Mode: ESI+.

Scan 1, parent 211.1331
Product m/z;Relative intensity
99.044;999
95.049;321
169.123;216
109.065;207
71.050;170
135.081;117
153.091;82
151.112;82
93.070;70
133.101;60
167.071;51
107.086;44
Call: Composition C12H19O3+; not identified further. Estimated probability 1.00. It comes off at 499 s.
Assigned peaks: 169.123 C10H17O2+ loss of C2H2O; 167.071 C9H11O3+ loss of C3H8; 153.091 C9H13O2+ loss of C3H6O; 151.112 C10H15O+ loss of C2H4O2; 135.081 C9H11O+ loss of C3H8O2; 133.101 C10H13+ loss of C2H6O3; 109.065 C7H9O+; 107.086 C8H11+; 99.044 C5H7O2+; 95.049 C6H7O+; 93.070 C7H9+; 71.050 C4H7O+

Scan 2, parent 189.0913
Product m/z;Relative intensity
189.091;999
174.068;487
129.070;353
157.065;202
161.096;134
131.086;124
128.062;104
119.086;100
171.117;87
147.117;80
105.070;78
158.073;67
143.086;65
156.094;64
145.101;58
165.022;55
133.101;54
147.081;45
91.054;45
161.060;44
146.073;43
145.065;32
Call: Composition C12H13O2+; not identified further. Estimated probability 1.00. It comes off at 503 s.
Assigned peaks: 189.091 C12H13O2+ precursor; 174.068 C11H10O2+•; 161.096 C11H13O+ loss of CO; 161.060 C10H9O2+ loss of C2H4; 158.073 C11H10O+•; 157.065 C11H9O+ loss of CH4O; 147.081 C10H11O+ loss of C2H2O; 145.101 C11H13+ loss of CO2; 145.065 C10H9O+ loss of C2H4O; 143.086 C11H11+ loss of CH2O2; 133.101 C10H13+ loss of C2O2; 131.086 C10H11+ loss of C2H2O2; 129.070 C10H9+ loss of C2H4O2; 128.062 C10H8+•; 119.086 C9H11+ loss of C3H2O2; 105.070 C8H9+ loss of C4H4O2; 91.054 C7H7+ loss of C5H6O2

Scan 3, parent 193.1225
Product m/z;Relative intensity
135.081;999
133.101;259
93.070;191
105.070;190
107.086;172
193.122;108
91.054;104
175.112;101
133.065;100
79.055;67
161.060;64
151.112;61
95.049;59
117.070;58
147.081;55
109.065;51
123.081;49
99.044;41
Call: Composition C12H17O2+; not identified further. Estimated probability 1.00. It comes off at 494 s.
Assigned peaks: 193.122 C12H17O2+ precursor; 175.112 C12H15O+ loss of H2O; 151.112 C10H15O+ loss of C2H2O; 147.081 C10H11O+ loss of C2H6O; 135.081 C9H11O+ loss of C3H6O; 133.101 C10H13+ loss of C2H4O2; 133.065 C9H9O+ loss of C3H8O; 123.081 C8H11O+ loss of C4H6O; 117.070 C9H9+ loss of C3H8O2; 109.065 C7H9O+ loss of C5H8O; 107.086 C8H11+ loss of C4H6O2; 105.070 C8H9+ loss of C4H8O2; 99.044 C5H7O2+ loss of C7H10; 95.049 C6H7O+ loss of C6H10O; 93.070 C7H9+; 91.054 C7H7+; 79.055 C6H7+

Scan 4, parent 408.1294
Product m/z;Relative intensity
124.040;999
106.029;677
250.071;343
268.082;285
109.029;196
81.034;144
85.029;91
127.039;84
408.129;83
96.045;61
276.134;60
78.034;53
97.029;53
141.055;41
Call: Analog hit: Poliothrysoside | O=C(OCC1OC(Oc2ccc(O)cc2CO)C(O)C(O)C1O)c1ccccc1 | [M+H]+ | delta +0.9952 | +N -CH. Likely C19H21NO9, observed as [M+H]+. Treat the relationship as a lead only. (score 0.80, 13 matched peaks). It comes off at 494 s.
Assigned peaks: 408.129 C19H22NO9+ precursor; 268.082 C12H14NO6+; 250.071 C12H12NO5+; 141.055 C7H9O3+; 127.039 C6H7O3+; 124.040 C6H6NO2+; 109.029 C6H5O2+; 106.029 C6H4NO+; 97.029 C5H5O2+; 96.045 C5H6NO+; 85.029 C4H5O2+; 81.034 C5H5O+; 78.034 C5H4N+

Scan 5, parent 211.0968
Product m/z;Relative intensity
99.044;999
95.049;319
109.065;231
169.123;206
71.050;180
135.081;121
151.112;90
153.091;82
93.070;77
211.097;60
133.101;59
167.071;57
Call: Composition C11H15O4+; not identified further. Estimated probability 1.00. It comes off at 500 s.
Assigned peaks: 211.097 C11H15O4+ precursor; 167.071 C9H11O3+ loss of C2H4O; 153.091 C9H13O2+ loss of C2H2O2; 135.081 C9H11O+ loss of C2H4O3; 133.101 C10H13+ loss of CH2O4; 109.065 C7H9O+; 99.044 C5H7O2+; 95.049 C6H7O+; 93.070 C7H9+; 71.050 C4H7O+

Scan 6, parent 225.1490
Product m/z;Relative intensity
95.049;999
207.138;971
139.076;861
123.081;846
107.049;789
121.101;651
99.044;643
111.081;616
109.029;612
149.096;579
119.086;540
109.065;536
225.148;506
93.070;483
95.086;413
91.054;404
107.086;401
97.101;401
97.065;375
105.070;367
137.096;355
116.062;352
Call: Composition C13H21O3+; not identified further. Estimated probability 1.00. It comes off at 504 s.
Assigned peaks: 225.148 C13H21O3+ precursor; 207.138 C13H19O2+ loss of H2O; 149.096 C10H13O+ loss of C3H8O2; 139.076 C8H11O2+ loss of C5H10O; 137.096 C9H13O+ loss of C4H8O2; 123.081 C8H11O+; 121.101 C9H13+; 119.086 C9H11+; 116.062 C9H8+•; 111.081 C7H11O+; 109.065 C7H9O+; 109.029 C6H5O2+; 107.086 C8H11+; 107.049 C7H7O+; 105.070 C8H9+; 99.044 C5H7O2+; 97.101 C7H13+; 97.065 C6H9O+; 95.086 C7H11+; 95.049 C6H7O+; 93.070 C7H9+; 91.054 C7H7+

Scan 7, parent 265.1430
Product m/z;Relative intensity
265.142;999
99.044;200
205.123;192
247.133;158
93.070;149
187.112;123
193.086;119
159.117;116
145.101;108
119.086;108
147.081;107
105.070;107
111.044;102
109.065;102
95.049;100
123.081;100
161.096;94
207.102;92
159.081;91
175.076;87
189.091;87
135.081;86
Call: Composition C15H21O4+; not identified further. Estimated probability 1.00. It comes off at 500 s.
Assigned peaks: 265.142 C15H21O4+ precursor; 247.133 C15H19O3+ loss of H2O; 207.102 C12H15O3+ loss of C3H6O; 205.123 C13H17O2+ loss of C2H4O2; 193.086 C11H13O3+ loss of C4H8O; 189.091 C12H13O2+ loss of C3H8O2; 187.112 C13H15O+ loss of C2H6O3; 175.076 C11H11O2+ loss of C4H10O2; 161.096 C11H13O+; 159.117 C12H15+; 159.081 C11H11O+; 147.081 C10H11O+; 145.101 C11H13+; 135.081 C9H11O+; 123.081 C8H11O+; 119.086 C9H11+; 111.044 C6H7O2+; 109.065 C7H9O+; 105.070 C8H9+; 99.044 C5H7O2+; 95.049 C6H7O+; 93.070 C7H9+

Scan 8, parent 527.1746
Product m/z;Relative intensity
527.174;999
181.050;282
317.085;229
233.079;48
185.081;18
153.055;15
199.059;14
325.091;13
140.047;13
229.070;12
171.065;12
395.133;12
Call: C22H32NaO13+; most likely C22H32O13 as [M+Na]+. No structure assigned. Estimated probability 0.98. It comes off at 500 s.
Assigned peaks: 527.174 C22H32NaO13+ precursor; 395.133 C17H24NaO9+; 325.091 C13H18NaO8+; 317.085 C11H18NaO9+; 233.079 C11H14NaO4+; 229.070 C8H14NaO6+; 199.059 C9H11O5+; 185.081 C9H13O4+; 181.050 C9H9O4+; 171.065 C8H11O4+; 153.055 C8H9O3+

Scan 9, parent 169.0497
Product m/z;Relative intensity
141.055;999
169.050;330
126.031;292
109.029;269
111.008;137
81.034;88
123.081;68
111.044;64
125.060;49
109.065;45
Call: C8H9O4+; most likely C8H8O4 as [M+H]+. No structure assigned. Estimated probability 0.83. It comes off at 505 s.
Structure candidates for C8H8O4 [M+H]+, most likely first: 2,6-Dimethoxyquinone, COC1=CC(=O)C=C(OC)C1=O (0.30); 2,5-Dimethoxy-1,4-benzoquinone, COC1=CC(=O)C(OC)=CC1=O (0.17); 4,5-dimethoxycyclohexa-3,5-diene-1,2-dione, COC1=CC(=O)C(=O)C=C1OC (0.09); 3,5-dimethoxycyclohexa-3,5-diene-1,2-dione, COC1=CC(=O)C(=O)C(OC)=C1 (0.05); other (0.39)
Assigned peaks: 169.050 C8H9O4+ precursor; 141.055 C7H9O3+ loss of CO; 126.031 C6H6O3+•; 125.060 C7H9O2+ loss of CO2; 111.044 C6H7O2+ loss of C2H2O2; 111.008 C5H3O3+ loss of C3H6O; 109.029 C6H5O2+ loss of C2H4O2; 81.034 C5H5O+ loss of C3H4O3

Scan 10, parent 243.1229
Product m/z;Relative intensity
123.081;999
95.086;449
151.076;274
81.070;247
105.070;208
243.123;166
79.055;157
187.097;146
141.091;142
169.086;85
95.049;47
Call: Composition C12H19O5+; not identified further. Estimated probability 0.99. It comes off at 502 s.
Assigned peaks: 243.123 C12H19O5+ precursor; 187.097 C9H15O4+ loss of C3H4O; 169.086 C9H13O3+ loss of C3H6O2; 151.076 C9H11O2+ loss of C3H8O3; 141.091 C8H13O2+; 123.081 C8H11O+; 105.070 C8H9+; 95.086 C7H11+; 95.049 C6H7O+; 81.070 C6H9+; 79.055 C6H7+

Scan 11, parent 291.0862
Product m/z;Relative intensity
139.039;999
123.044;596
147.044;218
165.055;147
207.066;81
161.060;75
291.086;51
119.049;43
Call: Level 2: epicatechin | C15H14O6 | [M+H]+ | Oc1cc(O)c2c(c1)OC(c1ccc(O)c(O)c1)C(O)C2 Could also be 3`,4,4`,5,7-Pentahydroxyflavan (Oc1cc(O)c2c(c1)OC(c1ccc(O)c(O)c1)CC2O). It comes off at 496 s.
Assigned peaks: 291.086 C15H15O6+ precursor; 207.066 C11H11O4+ loss of C4H4O2; 165.055 C9H9O3+; 161.060 C10H9O2+; 147.044 C9H7O2+; 139.039 C7H7O3+; 123.044 C7H7O2+; 119.049 C8H7O+

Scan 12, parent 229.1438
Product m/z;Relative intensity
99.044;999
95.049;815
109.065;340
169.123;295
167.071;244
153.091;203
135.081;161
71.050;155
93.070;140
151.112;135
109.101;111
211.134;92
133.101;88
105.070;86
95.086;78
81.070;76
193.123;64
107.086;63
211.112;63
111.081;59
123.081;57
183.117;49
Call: Composition C12H21O4+; not identified further. May be an in-source fragment. Estimated probability 1.00. It comes off at 498 s.
Assigned peaks: 211.134 C12H19O3+ loss of H2O; 193.123 C12H17O2+ loss of 2 H2O; 169.123 C10H17O2+ loss of C2H4O2; 167.071 C9H11O3+ loss of C3H10O; 153.091 C9H13O2+ loss of C3H8O2; 151.112 C10H15O+ loss of C2H6O3; 135.081 C9H11O+ loss of C3H10O3; 133.101 C10H13+ loss of C2H8O4; 123.081 C8H11O+; 111.081 C7H11O+; 109.101 C8H13+; 109.065 C7H9O+; 107.086 C8H11+; 105.070 C8H9+; 99.044 C5H7O2+; 95.086 C7H11+; 95.049 C6H7O+; 93.070 C7H9+; 81.070 C6H9+; 71.050 C4H7O+

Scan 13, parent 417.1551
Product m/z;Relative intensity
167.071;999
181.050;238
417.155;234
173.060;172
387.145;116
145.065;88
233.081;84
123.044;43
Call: Composition C22H25O8+; not identified further. Class: Furanoid lignans. Estimated probability 0.99. It comes off at 504 s.
Assigned peaks: 417.155 C22H25O8+ precursor; 387.145 C21H23O7+ loss of CH2O; 233.081 C13H13O4+; 181.050 C9H9O4+; 173.060 C11H9O2+; 167.071 C9H11O3+; 145.065 C10H9O+; 123.044 C7H7O2+

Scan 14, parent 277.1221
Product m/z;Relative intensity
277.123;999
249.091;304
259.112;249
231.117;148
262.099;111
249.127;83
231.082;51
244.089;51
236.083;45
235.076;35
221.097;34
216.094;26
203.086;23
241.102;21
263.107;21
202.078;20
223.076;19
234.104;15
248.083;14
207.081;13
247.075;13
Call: Composition C19H17O2+; not identified further. Estimated probability 1.00. It comes off at 505 s.
Structure candidates for C19H18O3 [M+H-H2O]+, most likely first: CC12c3ccc4c(c3C(=O)c3occ(c31)CCC2O)CCC4 (0.06); O=C1C=CCCc2ccc(O)c(c2)-c2cc(ccc2O)CC1 (0.04); other (0.90)
Assigned peaks: 277.123 C19H17O2+ precursor; 263.107 C18H15O2+ loss of CH2; 262.099 C18H14O2+•; 259.112 C19H15O+ loss of H2O; 249.127 C18H17O+ loss of CO; 249.091 C17H13O2+ loss of C2H4; 247.075 C17H11O2+ loss of C2H6; 244.089 C18H12O+•; 241.102 C19H13+ loss of 2 H2O; 236.083 C16H12O2+•; 235.076 C16H11O2+ loss of C3H6; 231.117 C18H15+ loss of CH2O2; 223.076 C15H11O2+ loss of C4H6; 221.097 C16H13O+ loss of C3H4O; 207.081 C15H11O+ loss of C4H6O; 203.086 C16H11+ loss of C3H6O2

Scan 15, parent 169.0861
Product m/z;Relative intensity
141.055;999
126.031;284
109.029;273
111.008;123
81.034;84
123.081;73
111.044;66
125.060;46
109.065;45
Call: Composition C9H13O3+; not identified further. Estimated probability 1.00. It comes off at 505 s.
Assigned peaks: 141.055 C7H9O3+ loss of C2H4; 126.031 C6H6O3+•; 125.060 C7H9O2+ loss of C2H4O; 123.081 C8H11O+ loss of CH2O2; 111.044 C6H7O2+ loss of C3H6O; 111.008 C5H3O3+ loss of C4H10; 109.065 C7H9O+ loss of C2H4O2; 109.029 C6H5O2+ loss of C3H8O; 81.034 C5H5O+ loss of C4H8O2

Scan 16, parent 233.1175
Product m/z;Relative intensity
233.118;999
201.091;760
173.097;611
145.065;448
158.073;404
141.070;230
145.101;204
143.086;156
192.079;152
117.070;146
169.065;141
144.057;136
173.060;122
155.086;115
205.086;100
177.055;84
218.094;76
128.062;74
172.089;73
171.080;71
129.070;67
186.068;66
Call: Composition C14H17O3+; not identified further. Estimated probability 1.00. It comes off at 502 s.
Assigned peaks: 233.118 C14H17O3+ precursor; 205.086 C12H13O3+ loss of C2H4; 201.091 C13H13O2+ loss of CH4O; 192.079 C11H12O3+•; 177.055 C10H9O3+ loss of C4H8; 173.097 C12H13O+ loss of C2H4O2; 173.060 C11H9O2+ loss of C3H8O; 171.080 C12H11O+ loss of C2H6O2; 169.065 C12H9O+ loss of C2H8O2; 158.073 C11H10O+•; 155.086 C12H11+ loss of C2H6O3; 145.101 C11H13+ loss of C3H4O3; 145.065 C10H9O+ loss of C4H8O2; 144.057 C10H8O+•; 143.086 C11H11+ loss of C3H6O3; 141.070 C11H9+ loss of C3H8O3; 129.070 C10H9+; 117.070 C9H9+

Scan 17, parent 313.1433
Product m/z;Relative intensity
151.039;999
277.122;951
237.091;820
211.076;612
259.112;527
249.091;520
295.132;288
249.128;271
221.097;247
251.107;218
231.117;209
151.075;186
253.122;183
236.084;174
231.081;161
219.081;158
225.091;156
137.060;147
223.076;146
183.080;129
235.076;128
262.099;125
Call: Composition C19H21O4+; not identified further. Estimated probability 1.00. It comes off at 506 s.
Assigned peaks: 295.132 C19H19O3+ loss of H2O; 277.122 C19H17O2+ loss of 2 H2O; 262.099 C18H14O2+•; 259.112 C19H15O+ loss of 3 H2O; 253.122 C17H17O2+ loss of C2H4O2; 251.107 C17H15O2+ loss of C2H6O2; 249.128 C18H17O+ loss of CH2O2 + H2O; 249.091 C17H13O2+ loss of C2H8O2; 237.091 C16H13O2+ loss of C3H8O2; 236.084 C16H12O2+•; 235.076 C16H11O2+ loss of C3H10O2; 231.117 C18H15+ loss of CH6O4; 231.081 C17H11O+ loss of C2H10O3; 225.091 C15H13O2+ loss of C4H8O2; 223.076 C15H11O2+ loss of C4H10O2; 221.097 C16H13O+ loss of C3H8O3; 219.081 C16H11O+ loss of C3H10O3; 211.076 C14H11O2+; 183.080 C13H11O+; 151.075 C9H11O2+; 151.039 C8H7O3+; 137.060 C8H9O2+

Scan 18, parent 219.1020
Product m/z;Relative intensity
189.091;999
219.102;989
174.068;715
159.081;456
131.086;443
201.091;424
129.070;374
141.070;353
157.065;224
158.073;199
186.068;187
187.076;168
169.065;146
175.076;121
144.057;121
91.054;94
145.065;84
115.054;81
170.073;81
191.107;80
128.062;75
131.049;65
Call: Composition C13H15O3+; not identified further. Estimated probability 1.00. It comes off at 501 s.
Assigned peaks: 219.102 C13H15O3+ precursor; 201.091 C13H13O2+ loss of H2O; 191.107 C12H15O2+ loss of CO; 189.091 C12H13O2+ loss of CH2O; 187.076 C12H11O2+ loss of CH4O; 186.068 C12H10O2+•; 175.076 C11H11O2+ loss of C2H4O; 174.068 C11H10O2+•; 169.065 C12H9O+ loss of CH6O2; 159.081 C11H11O+ loss of C2H4O2; 158.073 C11H10O+•; 157.065 C11H9O+ loss of C2H6O2; 145.065 C10H9O+ loss of C3H6O2; 144.057 C10H8O+•; 141.070 C11H9+ loss of C2H6O3; 131.086 C10H11+ loss of C3H4O3; 131.049 C9H7O+ loss of C4H8O2; 129.070 C10H9+ loss of C3H6O3; 115.054 C9H7+; 91.054 C7H7+

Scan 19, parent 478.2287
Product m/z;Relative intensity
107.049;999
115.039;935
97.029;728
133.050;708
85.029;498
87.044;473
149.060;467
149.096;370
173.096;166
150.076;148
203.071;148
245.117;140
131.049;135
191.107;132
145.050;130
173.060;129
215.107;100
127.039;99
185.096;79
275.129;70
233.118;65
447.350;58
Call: C21H32O11, [M+NH4]+, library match (level 2). SMILES CC(CCc1ccc(O)cc1)OC1OC(COC2OCC(O)(CO)C2O)C(O)C(O)C1O Isomers are not excluded. It comes off at 496 s.
Assigned peaks: 245.117 C15H17O3+; 233.118 C14H17O3+; 215.107 C14H15O2+; 203.071 C12H11O3+; 191.107 C12H15O2+; 185.096 C13H13O+; 173.096 C12H13O+; 173.060 C11H9O2+; 150.076 C5H12NO4+; 149.096 C10H13O+; 149.060 C9H9O2+; 145.050 C6H9O4+; 133.050 C5H9O4+; 131.049 C9H7O+; 127.039 C6H7O3+; 115.039 C5H7O3+; 107.049 C7H7O+; 97.029 C5H5O2+; 87.044 C4H7O2+; 85.029 C4H5O2+

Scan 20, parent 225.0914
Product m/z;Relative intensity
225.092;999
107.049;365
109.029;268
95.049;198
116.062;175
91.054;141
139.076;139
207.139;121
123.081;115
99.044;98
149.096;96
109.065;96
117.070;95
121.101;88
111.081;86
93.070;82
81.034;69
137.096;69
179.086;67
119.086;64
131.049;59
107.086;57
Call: Composition C15H13O2+; not identified further. Estimated probability 1.00. It comes off at 503 s.
Assigned peaks: 225.092 C15H13O2+ precursor; 179.086 C14H11+ loss of CH2O2; 131.049 C9H7O+ loss of C6H6O; 117.070 C9H9+; 116.062 C9H8+•; 109.065 C7H9O+; 109.029 C6H5O2+; 107.049 C7H7O+; 99.044 C5H7O2+; 95.049 C6H7O+; 93.070 C7H9+; 91.054 C7H7+; 81.034 C5H5O+

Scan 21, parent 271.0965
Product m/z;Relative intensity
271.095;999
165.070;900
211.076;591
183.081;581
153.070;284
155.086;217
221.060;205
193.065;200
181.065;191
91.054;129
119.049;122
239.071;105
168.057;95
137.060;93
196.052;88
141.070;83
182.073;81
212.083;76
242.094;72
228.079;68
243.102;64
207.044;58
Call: C16H14O4, [M+H]+: Dalbergione, 4-Methoxy-4'-Hydroxy- or an isomer (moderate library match). C=CC(C1=CC(=O)C(OC)=CC1=O)c1ccc(O)cc1. It comes off at 503 s.
Assigned peaks: 271.095 C16H15O4+ precursor; 243.102 C15H15O3+ loss of CO; 239.071 C15H11O3+ loss of CH4O; 221.060 C15H9O2+ loss of CH6O2; 211.076 C14H11O2+ loss of C2H4O2; 193.065 C14H9O+ loss of C2H6O3; 183.081 C13H11O+ loss of C3H4O3; 181.065 C13H9O+ loss of C3H6O3; 168.057 C12H8O+•; 165.070 C13H9+; 155.086 C12H11+; 153.070 C12H9+; 141.070 C11H9+

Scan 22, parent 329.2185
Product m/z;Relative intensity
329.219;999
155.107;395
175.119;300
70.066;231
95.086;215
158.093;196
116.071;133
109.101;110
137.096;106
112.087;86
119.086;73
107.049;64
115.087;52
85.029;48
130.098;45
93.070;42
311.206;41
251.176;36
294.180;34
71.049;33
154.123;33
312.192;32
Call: C15H29N4O4+; most likely C15H28N4O4 as [M+H]+. No structure assigned. Class: Carboxylic acids and derivatives. Estimated probability 0.98. It comes off at 496 s.
Assigned peaks: 329.219 C15H29N4O4+ precursor; 312.192 C15H26N3O4+ loss of NH3; 251.176 C14H23N2O2+ loss of CH6N2O2; 175.119 C6H15N4O2+; 158.093 C6H12N3O2+; 155.107 C9H15O2+; 154.123 C9H16NO+; 137.096 C9H13O+; 130.098 C5H12N3O+; 119.086 C9H11+; 116.071 C5H10NO2+; 115.087 C5H11N2O+; 112.087 C5H10N3+; 109.101 C8H13+; 107.049 C7H7O+; 95.086 C7H11+; 93.070 C7H9+; 85.029 C4H5O2+; 71.049 C4H7O+; 70.066 C4H8N+

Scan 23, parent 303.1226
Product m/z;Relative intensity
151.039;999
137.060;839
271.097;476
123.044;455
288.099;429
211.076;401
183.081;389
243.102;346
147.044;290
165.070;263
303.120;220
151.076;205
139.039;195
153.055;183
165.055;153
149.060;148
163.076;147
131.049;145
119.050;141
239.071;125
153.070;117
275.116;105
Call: Composition C17H19O5+; not identified further. Estimated probability 1.00. It comes off at 495 s.
Assigned peaks: 303.120 C17H19O5+ precursor; 288.099 C16H16O5+•; 271.097 C16H15O4+ loss of CH4O; 243.102 C15H15O3+ loss of C2H4O2; 239.071 C15H11O3+ loss of C2H8O2; 211.076 C14H11O2+ loss of C3H8O3; 183.081 C13H11O+; 165.070 C13H9+; 165.055 C9H9O3+; 163.076 C10H11O2+; 153.070 C12H9+; 153.055 C8H9O3+; 151.076 C9H11O2+; 151.039 C8H7O3+; 149.060 C9H9O2+; 147.044 C9H7O2+; 139.039 C7H7O3+; 137.060 C8H9O2+; 131.049 C9H7O+; 123.044 C7H7O2+; 119.050 C8H7O+

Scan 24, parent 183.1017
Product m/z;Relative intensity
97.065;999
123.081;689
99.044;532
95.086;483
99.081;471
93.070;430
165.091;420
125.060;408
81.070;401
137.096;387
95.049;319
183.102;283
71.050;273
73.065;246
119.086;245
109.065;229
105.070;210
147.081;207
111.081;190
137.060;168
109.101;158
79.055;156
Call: Composition C10H15O3+; not identified further. Estimated probability 1.00. It comes off at 496 s.
Assigned peaks: 183.102 C10H15O3+ precursor; 165.091 C10H13O2+ loss of H2O; 147.081 C10H11O+ loss of 2 H2O; 137.096 C9H13O+ loss of CH2O2; 137.060 C8H9O2+ loss of C2H6O; 125.060 C7H9O2+ loss of C3H6O; 123.081 C8H11O+ loss of C2H4O2; 119.086 C9H11+ loss of CH2O2 + H2O; 111.081 C7H11O+ loss of C3H4O2; 109.101 C8H13+ loss of C2H2O3; 109.065 C7H9O+ loss of C3H6O2; 105.070 C8H9+ loss of C2H6O3; 99.081 C6H11O+ loss of C4H4O2; 99.044 C5H7O2+ loss of C5H8O; 97.065 C6H9O+ loss of C4H6O2; 95.086 C7H11+ loss of C3H4O3; 95.049 C6H7O+ loss of C4H8O2; 93.070 C7H9+ loss of C3H6O3; 81.070 C6H9+; 79.055 C6H7+; 73.065 C4H9O+; 71.050 C4H7O+

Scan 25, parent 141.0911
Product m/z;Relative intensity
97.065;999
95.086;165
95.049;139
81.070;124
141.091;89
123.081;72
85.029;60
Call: Composition C8H13O2+; not identified further. Estimated probability 0.99. It comes off at 495 s.
Assigned peaks: 141.091 C8H13O2+ precursor; 123.081 C8H11O+ loss of H2O; 97.065 C6H9O+ loss of C2H4O; 95.086 C7H11+ loss of CH2O2; 95.049 C6H7O+ loss of C2H6O; 85.029 C4H5O2+ loss of C4H8; 81.070 C6H9+ loss of C2H4O2

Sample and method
Source: Solanum lycopersicum
Mass spectrometer: Q Exactive
Study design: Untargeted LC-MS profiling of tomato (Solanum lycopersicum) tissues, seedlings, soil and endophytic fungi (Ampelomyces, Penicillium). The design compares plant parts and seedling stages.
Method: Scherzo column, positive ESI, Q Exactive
Extract: methanol-water (1:1)
Material: Seed
Data set: Tomato Endophyte Positive Mode
Tags: Tomato, Endophyte
